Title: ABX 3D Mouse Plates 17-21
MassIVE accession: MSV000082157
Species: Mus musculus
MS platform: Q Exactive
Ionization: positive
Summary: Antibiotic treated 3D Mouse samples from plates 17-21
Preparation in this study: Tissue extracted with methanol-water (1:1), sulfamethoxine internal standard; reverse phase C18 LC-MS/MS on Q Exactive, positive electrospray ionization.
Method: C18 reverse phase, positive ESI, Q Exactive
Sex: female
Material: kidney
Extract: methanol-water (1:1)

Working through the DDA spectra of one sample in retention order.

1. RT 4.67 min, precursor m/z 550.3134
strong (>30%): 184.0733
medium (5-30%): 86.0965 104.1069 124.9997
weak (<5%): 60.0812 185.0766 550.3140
Assigned ions: 184.0733 C5H15NO4P+, 104.1069 C5H14NO+. Ion formula C26H49NO9P+; adduct and structure open. Likely class: Glycerophospholipids. Estimated probability 0.93.

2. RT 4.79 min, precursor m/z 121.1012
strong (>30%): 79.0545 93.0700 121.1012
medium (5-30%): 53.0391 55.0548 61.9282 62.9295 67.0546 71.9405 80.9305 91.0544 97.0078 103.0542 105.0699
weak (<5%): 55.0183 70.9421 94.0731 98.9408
Fragment formulas: 93.0700 C7H9+, 79.0545 C6H7+. Ion formula C9H13+; adduct and structure open. Estimated probability 1.00.
Structure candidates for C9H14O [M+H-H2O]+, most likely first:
- cyclonona-2,6-dien-1-ol, OC1C=CCCC=CCC1 (0.06)
- nona-3,5,7-trien-2-ol, CC=CC=CC=CC(C)O (0.03)
- not listed (0.91)

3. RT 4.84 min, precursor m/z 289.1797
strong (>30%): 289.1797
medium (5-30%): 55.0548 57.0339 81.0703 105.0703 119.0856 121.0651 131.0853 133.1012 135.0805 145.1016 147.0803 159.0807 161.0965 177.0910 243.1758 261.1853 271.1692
Peaks explained: 161.0965 C11H13O+, 159.0807 C11H11O+. Ion formula C18H25O3+; adduct and structure open. Estimated probability 1.00.

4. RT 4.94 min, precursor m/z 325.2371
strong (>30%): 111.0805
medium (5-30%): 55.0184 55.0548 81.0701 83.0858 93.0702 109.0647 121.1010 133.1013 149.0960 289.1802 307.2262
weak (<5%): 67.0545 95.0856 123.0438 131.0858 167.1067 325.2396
Assigned ions: 149.0960 C10H13O+, 111.0805 C7H11O+, 83.0858 C6H11+, 55.0184 C3H3O+. Ion formula C19H33O4+; adduct and structure open. Estimated probability 0.95.

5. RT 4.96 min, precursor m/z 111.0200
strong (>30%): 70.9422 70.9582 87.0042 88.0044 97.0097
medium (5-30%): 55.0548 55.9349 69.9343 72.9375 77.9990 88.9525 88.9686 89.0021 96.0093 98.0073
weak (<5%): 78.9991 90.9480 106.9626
Not annotated.

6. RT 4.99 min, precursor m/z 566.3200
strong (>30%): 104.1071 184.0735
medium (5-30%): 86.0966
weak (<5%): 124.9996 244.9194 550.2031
Fragment formulas: 104.1071 C5H14NO+, 86.0966 C5H12N+. Ion formula C28H50NNaO7P+; adduct and structure open. Likely class: Glycerophospholipids. Estimated probability 0.98.

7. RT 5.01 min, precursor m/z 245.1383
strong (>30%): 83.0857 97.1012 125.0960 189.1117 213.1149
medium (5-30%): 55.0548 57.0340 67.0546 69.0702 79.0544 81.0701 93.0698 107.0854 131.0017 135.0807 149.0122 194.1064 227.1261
Main product ions: 189.1117 C9H17O4+, 125.0960 C8H13O+, 97.1012 C7H13+, 83.0857 C6H11+. Ion formula C12H21O5+; adduct and structure open. Estimated probability 0.99.

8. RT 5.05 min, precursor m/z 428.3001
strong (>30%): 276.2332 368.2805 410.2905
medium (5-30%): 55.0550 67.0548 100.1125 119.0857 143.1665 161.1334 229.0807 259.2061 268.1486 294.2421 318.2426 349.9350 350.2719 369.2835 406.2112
Fragment formulas: 410.2905 C23H40NO5+, 368.2805 C21H38NO4+, 318.2426 C20H32NO2+, 276.2332 C18H30NO+, 119.0857 C9H11+, 67.0548 C5H7+. Ion formula C23H42NO6+; adduct and structure open. Estimated probability 0.99.

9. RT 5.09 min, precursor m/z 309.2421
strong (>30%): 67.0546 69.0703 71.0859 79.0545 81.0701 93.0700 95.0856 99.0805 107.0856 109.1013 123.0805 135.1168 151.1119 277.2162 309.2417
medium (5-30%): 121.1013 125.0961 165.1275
Peaks explained: 277.2162 C18H29O2+, 95.0856 C7H11+, 81.0701 C6H9+. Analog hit: FA 18:3;O | [M+H]+ | delta +14.0157 | +CH2. (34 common, 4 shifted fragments) So [M+H]+ of C19H32O3. Suggests one more CH2 (methylated form or homolog). The formula is firmer than the structure.

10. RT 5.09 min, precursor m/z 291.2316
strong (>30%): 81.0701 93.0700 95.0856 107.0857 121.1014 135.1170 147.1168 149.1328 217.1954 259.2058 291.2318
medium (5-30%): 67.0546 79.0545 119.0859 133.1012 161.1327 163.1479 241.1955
Fragments: 135.1170 C10H15+, 107.0857 C8H11+, 93.0700 C7H9+. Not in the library, but it fragments like FA 18:4 ethyl ester offset by -14.0157 = -CH2. (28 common, 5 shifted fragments) Formula C19H30O2, [M+H]+. Suggests one CH2 fewer (demethylated form or lower homolog). The link is tentative.

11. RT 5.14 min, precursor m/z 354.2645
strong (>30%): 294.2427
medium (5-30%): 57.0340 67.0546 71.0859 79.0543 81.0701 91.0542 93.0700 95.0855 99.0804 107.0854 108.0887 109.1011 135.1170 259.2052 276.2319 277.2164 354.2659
Fragments: 294.2427 C18H32NO2+, 277.2164 C18H29O2+, 81.0701 C6H9+. Ion formula C20H36NO4+; adduct and structure open. Estimated probability 1.00.

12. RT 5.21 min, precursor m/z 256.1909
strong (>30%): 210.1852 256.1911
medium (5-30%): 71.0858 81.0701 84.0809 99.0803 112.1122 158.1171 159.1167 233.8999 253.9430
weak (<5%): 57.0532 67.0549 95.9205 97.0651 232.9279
Likely formula C14H25NO3 ([M+H]+, ion C14H26NO3+). Estimated probability 0.87.

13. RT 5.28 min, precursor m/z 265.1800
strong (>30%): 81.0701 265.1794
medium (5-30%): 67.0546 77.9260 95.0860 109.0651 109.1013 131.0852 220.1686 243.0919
Assigned ions: 109.1013 C8H13+, 95.0860 C7H11+, 81.0701 C6H9+. Ion formula C16H25O3+; adduct and structure open. Estimated probability 0.95.

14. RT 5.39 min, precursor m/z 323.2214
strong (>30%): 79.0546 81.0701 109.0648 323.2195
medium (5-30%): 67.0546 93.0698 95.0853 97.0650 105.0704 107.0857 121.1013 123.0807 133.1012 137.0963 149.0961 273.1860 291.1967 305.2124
Ion formula C19H31O4+; adduct and structure open. Estimated probability 1.00.

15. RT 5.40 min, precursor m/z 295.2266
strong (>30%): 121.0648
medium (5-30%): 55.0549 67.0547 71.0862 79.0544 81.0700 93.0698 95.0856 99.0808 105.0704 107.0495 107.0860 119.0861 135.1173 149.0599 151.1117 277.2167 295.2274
Fragments: 121.0648 C8H9O+, 95.0856 C7H11+. Ion formula C18H31O3+; adduct and structure open. Estimated probability 1.00.

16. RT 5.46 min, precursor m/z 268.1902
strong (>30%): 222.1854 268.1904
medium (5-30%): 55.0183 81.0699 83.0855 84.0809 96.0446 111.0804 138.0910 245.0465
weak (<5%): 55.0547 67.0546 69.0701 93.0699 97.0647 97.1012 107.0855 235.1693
Main product ions: 222.1854 C14H24NO+, 138.0910 C8H12NO+, 111.0804 C7H11O+, 96.0446 C5H6NO+, 83.0855 C6H11+, 55.0183 C3H3O+. Likely formula C15H25NO3 ([M+H]+, ion C15H26NO3+). Likely class: Carboxylic acids and derivatives. Estimated probability 0.84.

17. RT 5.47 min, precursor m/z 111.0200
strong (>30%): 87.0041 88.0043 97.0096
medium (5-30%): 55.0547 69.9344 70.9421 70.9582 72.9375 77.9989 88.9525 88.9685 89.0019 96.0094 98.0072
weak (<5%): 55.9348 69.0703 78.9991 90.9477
Not annotated.

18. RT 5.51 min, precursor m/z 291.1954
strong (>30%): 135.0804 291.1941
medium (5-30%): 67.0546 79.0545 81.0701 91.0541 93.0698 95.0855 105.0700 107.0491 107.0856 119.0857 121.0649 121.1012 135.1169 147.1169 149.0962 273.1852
Fragments: 273.1852 C18H25O2+, 135.0804 C9H11O+, 107.0856 C8H11+, 95.0855 C7H11+, 93.0698 C7H9+, 81.0701 C6H9+. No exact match. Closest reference: FA 18:4;O ([M+H-H2O]+ 275.2006), shifted by +15.9949 (+O). (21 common, 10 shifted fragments) Ion formula C18H27O3+. The scaffold is a hypothesis.

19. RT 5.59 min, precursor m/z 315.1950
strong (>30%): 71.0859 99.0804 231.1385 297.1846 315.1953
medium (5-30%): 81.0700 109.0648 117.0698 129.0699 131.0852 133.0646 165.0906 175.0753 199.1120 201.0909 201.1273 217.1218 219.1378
Peaks explained: 297.1846 C20H25O2+, 231.1385 C15H19O2+, 217.1218 C14H17O2+, 133.0646 C9H9O+, 99.0804 C6H11O+, 71.0859 C5H11+. Ion formula C20H27O3+; adduct and structure open. Estimated probability 0.99.

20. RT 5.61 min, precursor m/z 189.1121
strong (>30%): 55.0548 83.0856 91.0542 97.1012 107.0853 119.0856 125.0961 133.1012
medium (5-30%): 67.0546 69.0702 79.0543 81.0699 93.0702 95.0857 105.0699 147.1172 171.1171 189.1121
Ion formula C9H17O4+; adduct and structure open. Another ion of the same compound would help confirm this. Estimated probability 0.97.

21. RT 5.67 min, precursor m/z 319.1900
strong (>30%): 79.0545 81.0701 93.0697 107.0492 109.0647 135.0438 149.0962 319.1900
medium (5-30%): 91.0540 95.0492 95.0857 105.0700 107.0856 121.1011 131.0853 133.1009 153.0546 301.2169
Main product ions: 135.0438 C8H7O2+, 107.0492 C7H7O+. Ion formula C19H27O4+; adduct and structure open. Estimated probability 0.92.

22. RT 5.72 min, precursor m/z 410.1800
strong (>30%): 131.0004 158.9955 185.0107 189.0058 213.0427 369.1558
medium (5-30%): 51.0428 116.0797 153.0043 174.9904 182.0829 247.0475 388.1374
Unassigned.

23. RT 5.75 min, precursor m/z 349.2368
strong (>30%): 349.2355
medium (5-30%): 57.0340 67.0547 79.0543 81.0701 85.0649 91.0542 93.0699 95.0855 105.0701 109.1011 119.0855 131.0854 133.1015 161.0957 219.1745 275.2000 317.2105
Peaks explained: 219.1745 C15H23O+, 119.0855 C9H11+, 93.0699 C7H9+, 81.0701 C6H9+. Ion formula C21H33O4+; adduct and structure open. Estimated probability 0.98.

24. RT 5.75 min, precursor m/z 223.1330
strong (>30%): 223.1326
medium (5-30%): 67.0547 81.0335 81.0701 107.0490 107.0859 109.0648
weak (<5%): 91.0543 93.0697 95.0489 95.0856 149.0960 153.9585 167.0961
Fragments: 109.0648 C7H9O+, 107.0490 C7H7O+, 81.0701 C6H9+. Ion formula C13H19O3+; adduct and structure open. Estimated probability 1.00.

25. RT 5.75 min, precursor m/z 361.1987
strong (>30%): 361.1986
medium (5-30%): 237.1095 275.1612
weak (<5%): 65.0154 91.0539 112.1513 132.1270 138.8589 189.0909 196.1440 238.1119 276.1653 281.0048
Likely formula C19H30O5 ([M+Na]+, ion C19H30NaO5+). Estimated probability 0.96.

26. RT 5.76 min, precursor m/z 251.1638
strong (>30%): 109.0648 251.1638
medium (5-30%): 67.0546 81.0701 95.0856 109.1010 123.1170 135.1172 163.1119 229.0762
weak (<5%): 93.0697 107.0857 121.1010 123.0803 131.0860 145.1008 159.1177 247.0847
Main product ions: 163.1119 C11H15O+, 109.0648 C7H9O+, 95.0856 C7H11+, 81.0701 C6H9+. Ion formula C15H23O3+; adduct and structure open. Estimated probability 0.99.

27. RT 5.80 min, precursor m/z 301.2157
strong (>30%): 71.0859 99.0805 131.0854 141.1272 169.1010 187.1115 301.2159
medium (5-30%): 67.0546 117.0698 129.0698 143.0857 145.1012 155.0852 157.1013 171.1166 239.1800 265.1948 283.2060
Fragments: 169.1010 C13H13+, 141.1272 C9H17O+, 71.0859 C5H11+. Ion formula C20H29O2+; adduct and structure open. Estimated probability 0.99.

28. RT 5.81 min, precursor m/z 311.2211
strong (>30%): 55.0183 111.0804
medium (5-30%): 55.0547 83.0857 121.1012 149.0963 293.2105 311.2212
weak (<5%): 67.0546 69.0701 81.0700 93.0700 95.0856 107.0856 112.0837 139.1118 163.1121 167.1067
Ion formula C18H31O4+; adduct and structure open. Estimated probability 0.99.

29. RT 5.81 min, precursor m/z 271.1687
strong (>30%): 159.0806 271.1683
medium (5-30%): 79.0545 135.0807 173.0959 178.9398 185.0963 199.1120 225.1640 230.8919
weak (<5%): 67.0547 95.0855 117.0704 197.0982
Fragment formulas: 173.0959 C12H13O+, 159.0806 C11H11O+, 135.0807 C9H11O+. Ion formula C18H23O2+; adduct and structure open. Estimated probability 0.99.
